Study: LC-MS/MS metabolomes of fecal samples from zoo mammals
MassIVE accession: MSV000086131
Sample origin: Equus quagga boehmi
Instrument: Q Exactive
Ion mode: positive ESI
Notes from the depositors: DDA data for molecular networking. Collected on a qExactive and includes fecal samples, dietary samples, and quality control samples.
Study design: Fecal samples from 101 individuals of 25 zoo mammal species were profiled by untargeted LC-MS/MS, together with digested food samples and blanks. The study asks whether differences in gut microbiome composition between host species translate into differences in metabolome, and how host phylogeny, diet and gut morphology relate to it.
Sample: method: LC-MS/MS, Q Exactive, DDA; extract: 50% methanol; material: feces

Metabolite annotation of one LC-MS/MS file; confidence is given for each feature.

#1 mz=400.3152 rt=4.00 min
72.0809(3)
184.1696(100) C11H22NO+
186.1120(5) C9H16NO3+
198.1853(11) C12H24NO+
257.1855(5) C13H25N2O3+
269.2587(9) C16H33N2O+
286.2851(8) C16H36N3O+
382.3058(4)
383.2889(5)
400.3167(96) C21H42N3O4+ (precursor)
Identity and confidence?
C21H42N3O4+; most likely C21H41N3O4 as [M+H]+. No structure assigned. Likely class: Fatty Acyls.
Candidates for C21H41N3O4 [M+H]+, with the chance of each: CCCCCCCC(=O)NCCCNCCCCCNC(=O)CCCC(=O)O (in silico), p=11%; something else, p=89%

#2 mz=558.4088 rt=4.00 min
186.1121(3)
200.1281(7) C10H18NO3+
274.2122(3)
300.2160(2)
324.2530(48) C19H34NO3+
342.2635(72) C19H36NO4+
395.3265(4) C23H43N2O3+
413.3361(5) C23H45N2O4+
522.3893(2)
523.3737(2)
540.4001(34) C29H54N3O6+ (loss of H2O)
541.3840(3) C29H53N2O7+ (loss of NH3)
558.4108(100) C29H56N3O7+ (precursor)
What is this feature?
C29H56N3O7+; most likely C29H55N3O7 as [M+H]+. No structure assigned.

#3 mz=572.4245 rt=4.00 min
271.2016(3)
288.2258(2)
324.2528(45) C19H34NO3+
342.2632(88) C19H36NO4+
554.4168(30) C30H56N3O6+ (loss of H2O)
555.4015(2)
572.4258(100) C30H58N3O7+ (precursor)
What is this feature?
C30H58N3O7+ fits the precursor and fragments; [M+H]+ of C30H57N3O7. Structure not assigned.

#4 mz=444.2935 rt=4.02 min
60.0447(2)
101.0597(3)
118.0864(5) C5H12NO2+
136.0616(3)
140.0703(2)
142.0862(11) C7H12NO2+
144.1019(2)
160.0968(100) C7H14NO3+
188.1282(8) C9H18NO3+
258.1700(50) C13H24NO4+
266.1750(5) C15H24NO3+
302.1959(24) C15H28NO5+
342.2286(6) C18H32NO5+
372.2364(5)
426.2813(6)
444.2976(9) C23H42NO7+ (precursor)
Annotation?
Tentative composition C23H42NO7+.

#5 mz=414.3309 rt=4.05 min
72.0808(4) C4H10N+
86.0963(7) C5H12N+
127.1116(2) C8H15O+
140.1432(3) C9H18N+
157.1699(5) C9H21N2+
182.1173(2) C10H16NO2+
198.1850(27) C12H24NO+
200.1281(2) C10H18NO3+
215.2115(2) C12H27N2O+
217.1545(3) C10H21N2O3+
269.2579(1)
270.2168(1) C14H28N3O2+
271.2012(15) C14H27N2O3+
283.2740(10) C17H35N2O+
288.2276(1)
300.3005(12) C17H38N3O+
396.3212(1)
414.3320(100) C22H44N3O4+ (precursor)
What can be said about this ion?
C22H44N3O4+; most likely C22H43N3O4 as [M+H]+. No structure assigned. Likely class: Fatty Acyls.

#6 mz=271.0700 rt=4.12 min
98.0599(2)
243.0763(100) C13H11N2O3+ (loss of CO)
252.1591(2)
271.0711(87) C14H11N2O4+ (precursor)
Best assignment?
C14H11N2O4+; most likely C14H10N2O4 as [M+H]+. No structure assigned.

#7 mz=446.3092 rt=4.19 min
60.0446(2)
101.0597(3)
136.0618(4)
142.0862(12) C7H12NO2+
160.0968(100) C7H14NO3+
230.1748(3)
242.1748(2)
260.1853(18) C13H26NO4+
302.1961(9) C15H28NO5+
332.2060(5) C16H30NO6+
428.2999(2)
446.3137(5) C23H44NO7+ (precursor)
What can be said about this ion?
Tentative composition C23H44NO7+.
Candidates for C23H43NO7 [M+H]+, with the chance of each: CCC1CCC(C)C(OC2C(C)CC(C)C(OC3OCC(C)(O)C(NC)C3O)C2O)O1, p=33%; something else, p=67%

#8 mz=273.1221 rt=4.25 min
91.0543(6) C7H7+
93.0702(4) C7H9+
107.0855(4) C8H11+
113.0709(6) C5H9N2O+
119.0854(5) C9H11+
131.0491(5) C9H7O+
131.0858(8) C10H11+
133.1009(4) C10H13+
145.1011(9) C11H13+
157.1010(3)
159.1172(5) C12H15+
161.0964(4) C11H13O+
184.1121(42) C13H14N+ (loss of C2H3NO3)
226.1040(8)
227.1196(8)
230.1174(100) C14H16NO2+ (loss of HNCO)
255.1743(5)
273.1235(7) C15H17N2O3+ (precursor)
Annotation?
C15H17N2O3+; most likely C15H16N2O3 as [M+H]+. No structure assigned.

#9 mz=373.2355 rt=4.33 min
81.0699(29) C6H9+
93.0698(19) C7H9+
107.0859(17) C8H11+
109.1014(27) C8H13+
121.1013(11) C9H13+
145.1014(19) C11H13+
147.0807(18) C10H11O+
147.1171(19) C11H15+
159.1171(31) C12H15+
161.1325(29) C12H17+
171.1167(19) C13H15+
173.1322(20) C13H17+
253.1945(100) C19H25+
259.0837(17)
271.2055(51) C19H27O+
277.0963(10)
327.2319(11) C22H31O2+ (loss of CH2O2)
355.2271(29) C23H31O3+ (loss of H2O)
Best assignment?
Composition C23H33O4+; not identified further. Likely class: Steroids and steroid derivatives.

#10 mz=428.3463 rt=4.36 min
72.0808(4) C4H10N+
86.0964(5) C5H12N+
140.1432(3) C9H18N+
141.1273(2) C9H17O+
157.1698(4) C9H21N2+
182.1175(2) C10H16NO2+
198.1850(1)
200.1277(1) C10H18NO3+
212.2007(24) C13H26NO+
217.1543(2) C10H21N2O3+
229.2269(1) C13H29N2O+
270.2169(1) C14H28N3O2+
271.2011(14) C14H27N2O3+
297.2896(10) C18H37N2O+
298.2377(2) C17H32NO3+
314.3159(12) C18H40N3O+
410.3370(1) C23H44N3O3+ (loss of H2O)
428.3476(100) C23H46N3O4+ (precursor)
Best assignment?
C23H46N3O4+; most likely C23H45N3O4 as [M+H]+. No structure assigned. Likely class: Fatty Acyls.
Candidates for C23H45N3O4 [M+H]+, with the chance of each: CCCCCCCCC(=O)NCCCCNCCCCCNC(=O)CCCC(=O)O (in silico), p=19%; something else, p=81%

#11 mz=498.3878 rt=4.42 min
84.0807(25) C5H10N+
126.0913(46) C7H12NO+
183.1492(95) C10H19N2O+
336.2528(81) C20H34NO3+
338.2687(27) C20H36NO3+
355.2959(11) C20H39N2O3+
368.2805(4) C21H38NO4+
480.3793(100) C27H50N3O4+ (loss of H2O)
498.3914(5) C27H52N3O5+ (precursor)
What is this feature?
Tentative composition C27H52N3O5+.

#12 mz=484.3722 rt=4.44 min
70.0653(22) C4H8N+
100.8748(2)
112.0756(30) C6H10NO+
114.0908(5) C6H12NO+
126.0914(3)
169.1334(94) C9H17N2O+
173.0976(2)
263.9091(2)
316.1248(2)
336.2527(86) C20H34NO3+
338.2681(22) C20H36NO3+
355.2956(13) C20H39N2O3+
397.9032(3)
466.3633(100) C26H48N3O4+ (loss of H2O)
What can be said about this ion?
Level 4: C26H49N3O5 | [M+H]+.
